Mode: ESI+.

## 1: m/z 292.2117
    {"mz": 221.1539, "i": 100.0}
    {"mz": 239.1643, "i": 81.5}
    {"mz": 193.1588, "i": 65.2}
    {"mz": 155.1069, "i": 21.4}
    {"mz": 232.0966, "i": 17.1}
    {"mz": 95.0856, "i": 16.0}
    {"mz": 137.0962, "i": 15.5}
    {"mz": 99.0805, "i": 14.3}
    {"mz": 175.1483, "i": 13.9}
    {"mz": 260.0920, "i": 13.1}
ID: Likely formula C14H26O5 ([M+NH4]+, ion C14H30NO5+). (p = 0.97). RT 6.0 min.
Fragment ions: m/z 95.0856 C7H11+ (C7H19NO5 lost) | m/z 99.0805 C6H11O+ (C8H19NO4 lost) | m/z 137.0962 C9H13O+ (C5H17NO4 lost) | m/z 155.1069 C9H15O2+ (C5H15NO3 lost) | m/z 175.1483 C13H19+ (CH11NO5 lost) | m/z 193.1588 C13H21O+ (CH9NO4 lost) | m/z 221.1539 C14H21O2+ (H9NO3 lost) | m/z 239.1643 C14H23O3+ (2 H2O + NH3 lost)

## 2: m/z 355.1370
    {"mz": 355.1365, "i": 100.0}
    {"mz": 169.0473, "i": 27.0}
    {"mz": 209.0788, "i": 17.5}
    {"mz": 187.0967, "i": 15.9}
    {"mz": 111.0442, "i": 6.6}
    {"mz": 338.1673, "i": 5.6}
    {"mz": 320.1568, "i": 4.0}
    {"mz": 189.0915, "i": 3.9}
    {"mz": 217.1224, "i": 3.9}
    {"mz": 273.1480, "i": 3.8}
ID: Likely formula C15H24O8 ([M+Na]+, ion C15H24NaO8+). (p = 0.97). RT 6.1 min.
Fragment ions: m/z 111.0442 C6H7O2+ | m/z 169.0473 C6H10NaO4+ (C9H14O4 lost) | m/z 187.0967 C9H15O4+ (C6H9NaO4 lost) | m/z 189.0915 C12H13O2+ (C3H11NaO6 lost) | m/z 209.0788 C9H14NaO4+ (C6H10O4 lost) | m/z 217.1224 C14H17O2+ (CH7NaO6 lost) | m/z 355.1365 precursor
Candidates for C15H24O8 [M+Na]+, with the chance of each: 33% 6-[2-(5-carboxypentanoyloxy)propoxy]-6-oxohexanoic acid, CC(COC(=O)CCCCC(=O)O)OC(=O)CCCCC(=O)O | 5% 6-[3-(5-carboxypentanoyloxy)propoxy]-6-oxohexanoic acid, O=C(O)CCCCC(=O)OCCCOC(=O)CCCCC(=O)O | 62% none of these

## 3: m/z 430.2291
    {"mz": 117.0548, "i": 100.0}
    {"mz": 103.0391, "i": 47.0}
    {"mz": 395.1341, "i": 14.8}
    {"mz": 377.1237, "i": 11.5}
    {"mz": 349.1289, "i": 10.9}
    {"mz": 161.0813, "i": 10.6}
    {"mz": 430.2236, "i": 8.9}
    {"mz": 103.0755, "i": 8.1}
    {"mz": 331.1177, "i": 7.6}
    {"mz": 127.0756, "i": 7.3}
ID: Likely formula C17H32O11 ([M+NH4]+, ion C17H36NO11+). (p = 0.99). RT 4.5 min.
Fragment ions: m/z 103.0391 C4H7O3+ | m/z 103.0755 C5H11O2+ | m/z 117.0548 C5H9O3+ | m/z 127.0756 C7H11O2+ | m/z 161.0813 C7H13O4+ | m/z 430.2236 precursor
Candidates for C17H32O11 [M+NH4]+, with the chance of each: 44% COC(=O)COCCOCCOCCOCCOCCOCCOCC(=O)O | 56% none of these

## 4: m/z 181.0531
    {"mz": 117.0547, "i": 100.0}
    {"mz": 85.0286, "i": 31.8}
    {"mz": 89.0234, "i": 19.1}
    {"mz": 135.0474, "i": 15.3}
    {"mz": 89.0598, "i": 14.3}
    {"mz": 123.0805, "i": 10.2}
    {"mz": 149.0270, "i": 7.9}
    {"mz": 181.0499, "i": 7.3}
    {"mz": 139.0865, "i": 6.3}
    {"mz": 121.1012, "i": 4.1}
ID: Likely formula C6H12O4S ([M+H]+, ion C6H13O4S+). (p = 0.90). RT 0.9 min.
Fragment ions: m/z 85.0286 C4H5O2+ (C2H8O2S lost) | m/z 89.0234 C3H5O3+ (C3H8OS lost) | m/z 89.0598 C4H9O2+ (C2H4O2S lost) | m/z 117.0547 C5H9O3+ (CH4OS lost) | m/z 135.0474 C5H11O2S+ (CH2O2 lost) | m/z 149.0270 C5H9O3S+ (CH4O lost)

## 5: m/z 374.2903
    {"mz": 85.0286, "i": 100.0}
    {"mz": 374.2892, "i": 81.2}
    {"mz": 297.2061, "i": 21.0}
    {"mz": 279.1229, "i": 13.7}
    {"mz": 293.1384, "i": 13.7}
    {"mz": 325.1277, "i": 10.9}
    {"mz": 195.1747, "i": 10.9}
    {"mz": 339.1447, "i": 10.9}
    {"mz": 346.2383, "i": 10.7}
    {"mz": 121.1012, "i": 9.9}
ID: Ion formula C20H40NO5+; adduct and structure open. (p = 0.97). RT 6.9 min.
Fragment ions: m/z 85.0286 C4H5O2+ | m/z 121.1012 C9H13+ | m/z 195.1747 C13H23O+ (C7H17NO4 lost) | m/z 297.2061 C17H29O4+ (C3H11NO lost) | m/z 374.2892 precursor

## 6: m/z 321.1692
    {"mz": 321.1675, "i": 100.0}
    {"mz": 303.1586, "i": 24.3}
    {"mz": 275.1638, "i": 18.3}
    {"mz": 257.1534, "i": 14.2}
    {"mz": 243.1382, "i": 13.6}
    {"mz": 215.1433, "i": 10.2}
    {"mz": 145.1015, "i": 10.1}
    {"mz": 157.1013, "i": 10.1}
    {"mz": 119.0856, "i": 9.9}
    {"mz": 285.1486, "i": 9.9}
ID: Unknown. RT 7.5 min.

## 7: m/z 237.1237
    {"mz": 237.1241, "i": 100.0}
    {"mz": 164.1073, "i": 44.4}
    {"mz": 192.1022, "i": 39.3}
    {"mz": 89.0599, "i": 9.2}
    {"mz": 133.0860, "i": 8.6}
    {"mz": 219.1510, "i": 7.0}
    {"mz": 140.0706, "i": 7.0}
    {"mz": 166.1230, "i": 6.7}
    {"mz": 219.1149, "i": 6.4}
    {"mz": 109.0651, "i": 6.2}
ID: Ion formula C12H17N2O3+; adduct and structure open. (p = 1.00). RT 3.8 min.
Fragment ions: m/z 109.0651 C7H9O+ (C5H8N2O2 lost) | m/z 140.0706 C7H10NO2+ (C5H7NO lost) | m/z 164.1073 C10H14NO+ (C2H3NO2 lost) | m/z 166.1230 C10H16NO+ (C2HNO2 lost) | m/z 192.1022 C11H14NO2+ (CH3NO lost) | m/z 237.1241 precursor

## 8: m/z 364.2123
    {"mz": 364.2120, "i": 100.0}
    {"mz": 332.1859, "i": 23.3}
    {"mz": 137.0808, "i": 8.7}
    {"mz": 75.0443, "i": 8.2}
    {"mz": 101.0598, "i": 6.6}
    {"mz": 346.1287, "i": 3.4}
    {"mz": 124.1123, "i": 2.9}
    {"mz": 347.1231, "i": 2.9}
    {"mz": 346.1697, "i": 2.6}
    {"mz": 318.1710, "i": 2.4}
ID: Tentative composition C20H30NO5+. (p = 0.81). RT 3.5 min.
Fragment ions: m/z 75.0443 C3H7O2+ | m/z 101.0598 C5H9O2+ | m/z 124.1123 C8H14N+ | m/z 137.0808 C5H13O4+ | m/z 318.1710 C18H24NO4+ (C2H6O lost) | m/z 332.1859 C19H26NO4+ (CH4O lost) | m/z 364.2120 precursor

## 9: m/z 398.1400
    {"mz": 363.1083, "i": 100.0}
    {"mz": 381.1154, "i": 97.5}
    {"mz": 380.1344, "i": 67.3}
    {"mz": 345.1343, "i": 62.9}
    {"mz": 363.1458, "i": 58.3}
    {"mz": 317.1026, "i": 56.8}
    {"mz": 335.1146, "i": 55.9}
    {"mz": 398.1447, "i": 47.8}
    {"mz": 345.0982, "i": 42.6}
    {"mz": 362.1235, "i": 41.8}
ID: No annotation. RT 3.2 min.

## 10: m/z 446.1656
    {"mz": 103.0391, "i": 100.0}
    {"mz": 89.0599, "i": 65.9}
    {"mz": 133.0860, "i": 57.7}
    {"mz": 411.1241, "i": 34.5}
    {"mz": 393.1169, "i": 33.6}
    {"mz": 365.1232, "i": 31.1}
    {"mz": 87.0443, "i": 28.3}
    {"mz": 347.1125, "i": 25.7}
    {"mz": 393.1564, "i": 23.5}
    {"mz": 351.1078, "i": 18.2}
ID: Likely formula C19H24O11 ([M+NH4]+, ion C19H28NO11+). (p = 0.91). RT 3.9 min.
Fragment ions: m/z 87.0443 C4H7O2+ | m/z 89.0599 C4H9O2+ | m/z 103.0391 C4H7O3+ | m/z 133.0860 C6H13O3+ | m/z 347.1125 C18H19O7+ (CH9NO4 lost) | m/z 351.1078 C17H19O8+ (C2H9NO3 lost) | m/z 365.1232 C18H21O8+ (CH7NO3 lost) | m/z 393.1169 C19H21O9+ (2 H2O + NH3 lost)

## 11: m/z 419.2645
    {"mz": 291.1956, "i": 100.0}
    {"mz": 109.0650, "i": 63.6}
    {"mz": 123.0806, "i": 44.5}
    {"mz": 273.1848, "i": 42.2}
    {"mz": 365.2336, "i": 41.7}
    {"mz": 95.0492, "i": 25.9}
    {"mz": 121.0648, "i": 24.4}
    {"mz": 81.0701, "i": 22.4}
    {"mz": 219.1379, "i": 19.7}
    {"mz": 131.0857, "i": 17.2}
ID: Likely formula C21H38O8 ([M+H]+, ion C21H39O8+). (p = 0.96). RT 5.7 min.
Fragment ions: m/z 81.0701 C6H9+ | m/z 95.0492 C6H7O+ | m/z 109.0650 C7H9O+ | m/z 121.0648 C8H9O+ | m/z 123.0806 C8H11O+ | m/z 131.0857 C10H11+ | m/z 219.1379 C14H19O2+ | m/z 273.1848 C18H25O2+ (C3H14O6 lost) | m/z 291.1956 C18H27O3+ (C3H12O5 lost) | m/z 365.2336 C21H33O5+ (3 H2O lost)

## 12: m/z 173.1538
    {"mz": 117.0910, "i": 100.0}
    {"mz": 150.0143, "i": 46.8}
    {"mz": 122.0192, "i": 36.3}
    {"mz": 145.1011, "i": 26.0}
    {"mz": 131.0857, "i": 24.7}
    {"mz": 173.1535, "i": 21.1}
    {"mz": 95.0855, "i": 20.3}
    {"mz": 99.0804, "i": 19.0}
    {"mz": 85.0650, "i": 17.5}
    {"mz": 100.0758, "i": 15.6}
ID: Likely formula C10H20O2 ([M+H]+, ion C10H21O2+). (p = 0.96). RT 6.9 min.
Fragment ions: m/z 85.0650 C5H9O+ (C5H12O lost) | m/z 95.0855 C7H11+ (C3H10O2 lost) | m/z 99.0804 C6H11O+ (C4H10O lost) | m/z 117.0910 C6H13O2+ (C4H8 lost) | m/z 173.1535 precursor

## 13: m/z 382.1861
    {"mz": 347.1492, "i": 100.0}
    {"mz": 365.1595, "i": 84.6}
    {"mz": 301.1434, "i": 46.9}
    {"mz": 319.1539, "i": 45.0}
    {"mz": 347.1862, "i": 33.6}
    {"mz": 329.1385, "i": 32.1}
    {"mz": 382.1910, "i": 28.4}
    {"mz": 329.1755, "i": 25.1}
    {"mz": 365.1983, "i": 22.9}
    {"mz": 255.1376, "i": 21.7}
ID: Likely formula C19H24O7 ([M+NH4]+, ion C19H28NO7+). (p = 0.95). RT 6.1 min.
Fragment ions: m/z 255.1376 C17H19O2+ (C2H9NO5 lost) | m/z 301.1434 C18H21O4+ (CH7NO3 lost) | m/z 319.1539 C18H23O5+ (CH5NO2 lost) | m/z 329.1385 C19H21O5+ (2 H2O + NH3 lost) | m/z 347.1492 C19H23O6+ (H2O + NH3 lost) | m/z 365.1595 C19H25O7+ (NH3 lost)

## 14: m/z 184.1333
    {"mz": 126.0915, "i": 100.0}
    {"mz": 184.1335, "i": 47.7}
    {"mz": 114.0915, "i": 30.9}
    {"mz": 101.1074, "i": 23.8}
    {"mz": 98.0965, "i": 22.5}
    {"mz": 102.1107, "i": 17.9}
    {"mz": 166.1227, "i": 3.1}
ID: Ion formula C10H18NO2+; adduct and structure open. (p = 1.00). RT 4.2 min.
Fragment ions: m/z 98.0965 C6H12N+ (C4H6O2 lost) | m/z 114.0915 C6H12NO+ (C4H6O lost) | m/z 126.0915 C7H12NO+ (C3H6O lost) | m/z 184.1335 precursor

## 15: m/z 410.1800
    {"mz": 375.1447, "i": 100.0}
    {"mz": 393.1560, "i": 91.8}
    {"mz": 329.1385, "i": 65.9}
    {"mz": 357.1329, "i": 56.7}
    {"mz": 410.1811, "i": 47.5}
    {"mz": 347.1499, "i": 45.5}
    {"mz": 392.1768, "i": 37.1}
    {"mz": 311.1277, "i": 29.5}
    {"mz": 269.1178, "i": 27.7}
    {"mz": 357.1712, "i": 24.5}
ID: Likely formula C20H24O8 ([M+NH4]+, ion C20H28NO8+). (p = 0.95). RT 4.8 min.
Fragment ions: m/z 269.1178 C17H17O3+ (C3H11NO5 lost) | m/z 311.1277 C19H19O4+ (CH9NO4 lost) | m/z 329.1385 C19H21O5+ (CH7NO3 lost) | m/z 347.1499 C19H23O6+ (CH5NO2 lost) | m/z 357.1329 C20H21O6+ (2 H2O + NH3 lost) | m/z 375.1447 C20H23O7+ (H2O + NH3 lost) | m/z 393.1560 C20H25O8+ (NH3 lost) | m/z 410.1811 precursor

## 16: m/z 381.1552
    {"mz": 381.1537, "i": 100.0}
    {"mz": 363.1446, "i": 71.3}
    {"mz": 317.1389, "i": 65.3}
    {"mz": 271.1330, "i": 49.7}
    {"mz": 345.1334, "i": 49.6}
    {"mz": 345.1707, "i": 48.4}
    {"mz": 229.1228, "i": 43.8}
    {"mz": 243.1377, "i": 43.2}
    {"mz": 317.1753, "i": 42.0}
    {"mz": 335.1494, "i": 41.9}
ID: Ion formula C19H25O8+; adduct and structure open. (p = 1.00). RT 5.6 min.
Fragment ions: m/z 229.1228 C15H17O2+ (C4H8O6 lost) | m/z 243.1377 C16H19O2+ (C3H6O6 lost) | m/z 271.1330 C17H19O3+ (C2H6O5 lost) | m/z 317.1389 C18H21O5+ (CH2O2 + H2O lost) | m/z 335.1494 C18H23O6+ (CH2O2 lost) | m/z 345.1334 C19H21O6+ (2 H2O lost) | m/z 363.1446 C19H23O7+ (H2O lost) | m/z 381.1537 precursor

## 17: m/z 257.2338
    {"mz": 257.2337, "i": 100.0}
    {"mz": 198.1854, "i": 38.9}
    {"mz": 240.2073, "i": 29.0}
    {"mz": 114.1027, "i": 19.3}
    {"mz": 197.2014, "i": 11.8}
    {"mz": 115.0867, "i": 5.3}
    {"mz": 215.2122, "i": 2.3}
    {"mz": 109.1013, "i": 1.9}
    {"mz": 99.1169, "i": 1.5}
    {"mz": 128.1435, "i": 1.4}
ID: Likely formula C13H28N4O ([M+H]+, ion C13H29N4O+). Class: Fatty Acyls. (p = 0.98). RT 5.3 min.
Fragment ions: m/z 109.1013 C8H13+ (C5H16N4O lost) | m/z 114.1027 C5H12N3+ (C8H17NO lost) | m/z 115.0867 C5H11N2O+ (C8H18N2 lost) | m/z 197.2014 C12H25N2+ (CH4N2O lost) | m/z 198.1854 C12H24NO+ (CH5N3 lost) | m/z 215.2122 C12H27N2O+ (CH2N2 lost) | m/z 240.2073 C13H26N3O+ (NH3 lost) | m/z 257.2337 precursor
Candidates for C13H28N4O [M+H]+, with the chance of each: 19% CCCCCCCC(=O)NCCCCNC(=N)N (in silico) | 81% none of these

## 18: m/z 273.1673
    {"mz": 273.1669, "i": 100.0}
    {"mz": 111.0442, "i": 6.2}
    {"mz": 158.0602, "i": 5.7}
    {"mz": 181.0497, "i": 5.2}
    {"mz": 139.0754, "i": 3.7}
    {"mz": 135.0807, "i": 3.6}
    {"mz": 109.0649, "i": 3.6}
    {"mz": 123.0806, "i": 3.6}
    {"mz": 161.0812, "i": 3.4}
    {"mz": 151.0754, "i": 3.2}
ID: Likely formula C12H26O5 ([M+Na]+, ion C12H26NaO5+). Another ion of the same compound would help confirm this. (p = 0.90). RT 4.7 min.
Fragment ions: m/z 109.0649 C7H9O+ (C5H17NaO4 lost) | m/z 111.0442 C6H7O2+ (C6H19NaO3 lost) | m/z 123.0806 C8H11O+ (C4H15NaO4 lost) | m/z 135.0807 C9H11O+ (C3H15NaO4 lost) | m/z 139.0754 C8H11O2+ (C4H15NaO3 lost) | m/z 161.0812 C7H13O4+ (C5H13NaO lost) | m/z 273.1669 precursor

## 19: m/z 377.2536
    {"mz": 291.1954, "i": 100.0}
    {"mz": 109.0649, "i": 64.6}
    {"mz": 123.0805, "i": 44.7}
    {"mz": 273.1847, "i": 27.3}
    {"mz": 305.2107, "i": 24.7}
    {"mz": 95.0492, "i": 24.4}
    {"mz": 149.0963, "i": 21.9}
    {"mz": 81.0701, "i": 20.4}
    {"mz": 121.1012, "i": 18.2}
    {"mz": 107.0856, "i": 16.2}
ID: Likely formula C19H36O7 ([M+H]+, ion C19H37O7+). (p = 0.98). RT 6.2 min.
Fragment ions: m/z 81.0701 C6H9+ | m/z 95.0492 C6H7O+ | m/z 107.0856 C8H11+ | m/z 109.0649 C7H9O+ | m/z 121.1012 C9H13+ | m/z 123.0805 C8H11O+ | m/z 149.0963 C10H13O+ | m/z 273.1847 C18H25O2+ (CH12O5 lost) | m/z 291.1954 C18H27O3+ (CH10O4 lost) | m/z 305.2107 C19H29O3+ (H8O4 lost)

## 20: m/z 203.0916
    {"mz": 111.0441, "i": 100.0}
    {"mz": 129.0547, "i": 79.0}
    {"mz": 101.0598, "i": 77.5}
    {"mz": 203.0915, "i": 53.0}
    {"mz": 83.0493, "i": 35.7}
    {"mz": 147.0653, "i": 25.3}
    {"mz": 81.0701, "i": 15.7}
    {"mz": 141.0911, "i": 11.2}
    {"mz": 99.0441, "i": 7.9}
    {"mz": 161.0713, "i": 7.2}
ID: Ion formula C9H15O5+; adduct and structure open. (p = 1.00). RT 2.5 min.
Fragment ions: m/z 81.0701 C6H9+ (C3H6O5 lost) | m/z 83.0493 C5H7O+ (C4H8O4 lost) | m/z 99.0441 C5H7O2+ (C4H8O3 lost) | m/z 101.0598 C5H9O2+ (C4H6O3 lost) | m/z 111.0441 C6H7O2+ (C3H8O3 lost) | m/z 129.0547 C6H9O3+ (C3H6O2 lost) | m/z 141.0911 C8H13O2+ (CH2O3 lost) | m/z 147.0653 C6H11O4+ (C3H4O lost) | m/z 203.0915 precursor

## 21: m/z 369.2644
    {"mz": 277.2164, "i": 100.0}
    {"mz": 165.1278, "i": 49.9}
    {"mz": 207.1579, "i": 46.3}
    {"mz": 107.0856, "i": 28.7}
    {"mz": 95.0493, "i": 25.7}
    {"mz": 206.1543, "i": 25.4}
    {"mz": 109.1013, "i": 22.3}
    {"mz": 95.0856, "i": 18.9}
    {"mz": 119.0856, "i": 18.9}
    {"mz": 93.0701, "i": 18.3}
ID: Ion formula C21H37O5+; adduct and structure open. Class: Fatty Acyls. (p = 0.99). RT 7.7 min.
Fragment ions: m/z 93.0701 C7H9+ | m/z 95.0493 C6H7O+ | m/z 95.0856 C7H11+ | m/z 107.0856 C8H11+ | m/z 109.1013 C8H13+ | m/z 119.0856 C9H11+ | m/z 165.1278 C11H17O+ | m/z 277.2164 C18H29O2+ (C3H8O3 lost)

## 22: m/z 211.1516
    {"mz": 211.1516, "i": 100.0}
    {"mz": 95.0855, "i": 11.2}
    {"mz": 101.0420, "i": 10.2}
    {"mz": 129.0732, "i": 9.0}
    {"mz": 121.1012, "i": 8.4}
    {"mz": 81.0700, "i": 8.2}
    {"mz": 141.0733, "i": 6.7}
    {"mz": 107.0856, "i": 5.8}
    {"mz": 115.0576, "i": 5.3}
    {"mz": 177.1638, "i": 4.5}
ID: Ion formula C13H23S+; adduct and structure open. (p = 0.99). RT 3.4 min.
Fragment ions: m/z 81.0700 C6H9+ (C7H14S lost) | m/z 95.0855 C7H11+ (C6H12S lost) | m/z 101.0420 C5H9S+ (C8H14 lost) | m/z 107.0856 C8H11+ (C5H12S lost) | m/z 115.0576 C6H11S+ (C7H12 lost) | m/z 121.1012 C9H13+ (C4H10S lost) | m/z 129.0732 C7H13S+ (C6H10 lost) | m/z 141.0733 C8H13S+ (C5H10 lost) | m/z 177.1638 C13H21+ (H2S lost) | m/z 211.1516 precursor

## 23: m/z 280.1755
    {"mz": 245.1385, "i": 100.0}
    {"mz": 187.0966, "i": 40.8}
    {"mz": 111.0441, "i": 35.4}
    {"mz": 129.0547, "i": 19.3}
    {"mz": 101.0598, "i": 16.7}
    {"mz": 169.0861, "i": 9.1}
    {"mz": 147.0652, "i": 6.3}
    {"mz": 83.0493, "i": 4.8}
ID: Ion formula C12H26NO6+; adduct and structure open. (p = 0.96). RT 4.6 min.
Fragment ions: m/z 83.0493 C5H7O+ (C7H19NO5 lost) | m/z 101.0598 C5H9O2+ (C7H17NO4 lost) | m/z 111.0441 C6H7O2+ (C6H19NO4 lost) | m/z 129.0547 C6H9O3+ (C6H17NO3 lost) | m/z 147.0652 C6H11O4+ (C6H15NO2 lost) | m/z 169.0861 C9H13O3+ (C3H13NO3 lost) | m/z 187.0966 C9H15O4+ (C3H11NO2 lost) | m/z 245.1385 C12H21O5+ (H2O + NH3 lost)

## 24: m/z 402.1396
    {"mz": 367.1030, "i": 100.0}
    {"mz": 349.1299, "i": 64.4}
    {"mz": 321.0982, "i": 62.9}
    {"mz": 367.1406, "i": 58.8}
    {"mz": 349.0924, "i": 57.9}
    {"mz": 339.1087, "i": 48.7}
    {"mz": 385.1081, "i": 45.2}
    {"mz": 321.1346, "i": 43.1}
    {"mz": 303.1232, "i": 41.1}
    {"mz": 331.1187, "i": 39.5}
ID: Likely formula C17H20O10 ([M+NH4]+, ion C17H24NO10+). (p = 0.96). RT 3.0 min.
Fragment ions: m/z 321.0982 C16H17O7+ (CH7NO3 lost) | m/z 339.1087 C16H19O8+ (CH5NO2 lost) | m/z 349.0924 C17H17O8+ (2 H2O + NH3 lost) | m/z 367.1030 C17H19O9+ (H2O + NH3 lost)

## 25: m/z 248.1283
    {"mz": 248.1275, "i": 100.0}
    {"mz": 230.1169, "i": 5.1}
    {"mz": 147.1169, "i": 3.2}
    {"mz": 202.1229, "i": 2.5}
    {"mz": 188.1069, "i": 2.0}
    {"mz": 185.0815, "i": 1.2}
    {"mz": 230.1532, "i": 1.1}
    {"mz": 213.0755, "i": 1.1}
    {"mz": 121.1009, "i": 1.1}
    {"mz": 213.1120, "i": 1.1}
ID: Ion formula C14H18NO3+; adduct and structure open. (p = 1.00). RT 3.6 min.
Fragment ions: m/z 121.1009 C9H13+ (C5H5NO3 lost) | m/z 147.1169 C11H15+ (C3H3NO3 lost) | m/z 188.1069 C12H14NO+ (C2H4O2 lost) | m/z 202.1229 C13H16NO+ (CH2O2 lost) | m/z 230.1169 C14H16NO2+ (H2O lost) | m/z 248.1275 precursor

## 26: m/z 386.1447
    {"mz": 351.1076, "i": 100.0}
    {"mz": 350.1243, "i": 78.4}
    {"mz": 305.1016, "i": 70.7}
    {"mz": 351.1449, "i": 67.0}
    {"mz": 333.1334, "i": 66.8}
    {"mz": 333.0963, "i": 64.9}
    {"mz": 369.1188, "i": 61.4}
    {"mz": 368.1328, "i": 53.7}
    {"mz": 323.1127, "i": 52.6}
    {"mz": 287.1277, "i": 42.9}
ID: Ion formula C17H24NO9+; adduct and structure open. (p = 1.00). RT 3.4 min.
Fragment ions: m/z 305.1016 C16H17O6+ (CH7NO3 lost) | m/z 323.1127 C16H19O7+ (CH5NO2 lost) | m/z 333.0963 C17H17O7+ (2 H2O + NH3 lost) | m/z 350.1243 C17H20NO7+ (2 H2O lost) | m/z 351.1076 C17H19O8+ (H2O + NH3 lost) | m/z 369.1188 C17H21O9+ (NH3 lost)

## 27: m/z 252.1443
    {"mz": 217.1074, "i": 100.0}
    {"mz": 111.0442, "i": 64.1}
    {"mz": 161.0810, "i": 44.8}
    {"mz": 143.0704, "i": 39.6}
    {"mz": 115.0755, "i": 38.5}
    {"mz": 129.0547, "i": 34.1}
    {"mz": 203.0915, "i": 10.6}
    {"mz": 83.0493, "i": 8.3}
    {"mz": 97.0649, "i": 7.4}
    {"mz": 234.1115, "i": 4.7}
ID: Ion formula C10H22NO6+; adduct and structure open. (p = 1.00). RT 3.8 min.
Fragment ions: m/z 83.0493 C5H7O+ (C5H15NO5 lost) | m/z 97.0649 C6H9O+ (C4H13NO5 lost) | m/z 111.0442 C6H7O2+ (C4H15NO4 lost) | m/z 115.0755 C6H11O2+ (C4H11NO4 lost) | m/z 129.0547 C6H9O3+ (C4H13NO3 lost) | m/z 143.0704 C7H11O3+ (C3H11NO3 lost) | m/z 161.0810 C7H13O4+ (C3H9NO2 lost) | m/z 203.0915 C9H15O5+ (CH7NO lost) | m/z 217.1074 C10H17O5+ (H2O + NH3 lost)

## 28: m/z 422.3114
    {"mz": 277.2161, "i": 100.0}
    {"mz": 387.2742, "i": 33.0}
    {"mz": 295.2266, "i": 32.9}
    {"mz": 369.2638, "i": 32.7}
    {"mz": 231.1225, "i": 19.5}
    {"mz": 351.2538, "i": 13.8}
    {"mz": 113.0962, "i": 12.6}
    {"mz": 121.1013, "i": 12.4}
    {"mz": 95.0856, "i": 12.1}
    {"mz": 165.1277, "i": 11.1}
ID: Likely formula C21H40O7 ([M+NH4]+, ion C21H44NO7+). Class: Fatty Acyls. (p = 0.98). RT 7.5 min.
Fragment ions: m/z 95.0856 C7H11+ | m/z 113.0962 C7H13O+ | m/z 121.1013 C9H13+ | m/z 165.1277 C11H17O+ | m/z 231.1225 C11H19O5+ (C10H25NO2 lost) | m/z 277.2161 C18H29O2+ (C3H15NO5 lost) | m/z 295.2266 C18H31O3+ (C3H13NO4 lost) | m/z 351.2538 C21H35O4+ (H9NO3 lost) | m/z 369.2638 C21H37O5+ (2 H2O + NH3 lost) | m/z 387.2742 C21H39O6+ (H2O + NH3 lost)

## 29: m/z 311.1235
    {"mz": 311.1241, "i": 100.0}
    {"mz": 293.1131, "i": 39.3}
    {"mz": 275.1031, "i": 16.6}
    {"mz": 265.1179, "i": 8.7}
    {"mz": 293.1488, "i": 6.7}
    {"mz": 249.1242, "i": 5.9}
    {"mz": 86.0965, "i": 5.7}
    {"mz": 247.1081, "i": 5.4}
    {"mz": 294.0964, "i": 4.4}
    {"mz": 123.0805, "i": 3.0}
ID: Likely formula C14H18N2O6 ([M+H]+, ion C14H19N2O6+). Class: Carboxylic acids and derivatives. (p = 0.84). RT 1.3 min.
Fragment ions: m/z 86.0965 C5H12N+ | m/z 123.0805 C8H11O+ (C6H8N2O5 lost) | m/z 247.1081 C13H15N2O3+ (CH2O2 + H2O lost) | m/z 249.1242 C13H17N2O3+ (CH2O3 lost) | m/z 265.1179 C13H17N2O4+ (CH2O2 lost) | m/z 275.1031 C14H15N2O4+ (2 H2O lost) | m/z 293.1131 C14H17N2O5+ (H2O lost) | m/z 294.0964 C14H16NO6+ (NH3 lost) | m/z 311.1241 precursor

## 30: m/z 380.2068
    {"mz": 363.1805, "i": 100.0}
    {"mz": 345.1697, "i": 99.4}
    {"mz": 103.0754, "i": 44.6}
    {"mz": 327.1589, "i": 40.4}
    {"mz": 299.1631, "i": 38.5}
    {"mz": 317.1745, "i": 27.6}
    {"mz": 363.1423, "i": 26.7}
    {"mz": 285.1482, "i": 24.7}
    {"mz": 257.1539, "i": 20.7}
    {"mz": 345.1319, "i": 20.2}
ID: Likely formula C20H26O6 ([M+NH4]+, ion C20H30NO6+). (p = 0.98). RT 6.8 min.
Fragment ions: m/z 103.0754 C5H11O2+ | m/z 257.1539 C17H21O2+ (C3H9NO4 lost) | m/z 285.1482 C18H21O3+ (C2H9NO3 lost) | m/z 317.1745 C19H25O4+ (CH5NO2 lost) | m/z 327.1589 C20H23O4+ (2 H2O + NH3 lost) | m/z 345.1697 C20H25O5+ (H2O + NH3 lost) | m/z 363.1805 C20H27O6+ (NH3 lost)

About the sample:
Source given for the study: environmental samples
Mass spectrometer: Q Exactive
Study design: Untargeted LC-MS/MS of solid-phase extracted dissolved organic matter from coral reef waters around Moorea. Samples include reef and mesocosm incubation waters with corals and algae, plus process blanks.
Setting: coral reef, Moorea
Material: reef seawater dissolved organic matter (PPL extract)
Extract: solid-phase extraction (PPL)
Data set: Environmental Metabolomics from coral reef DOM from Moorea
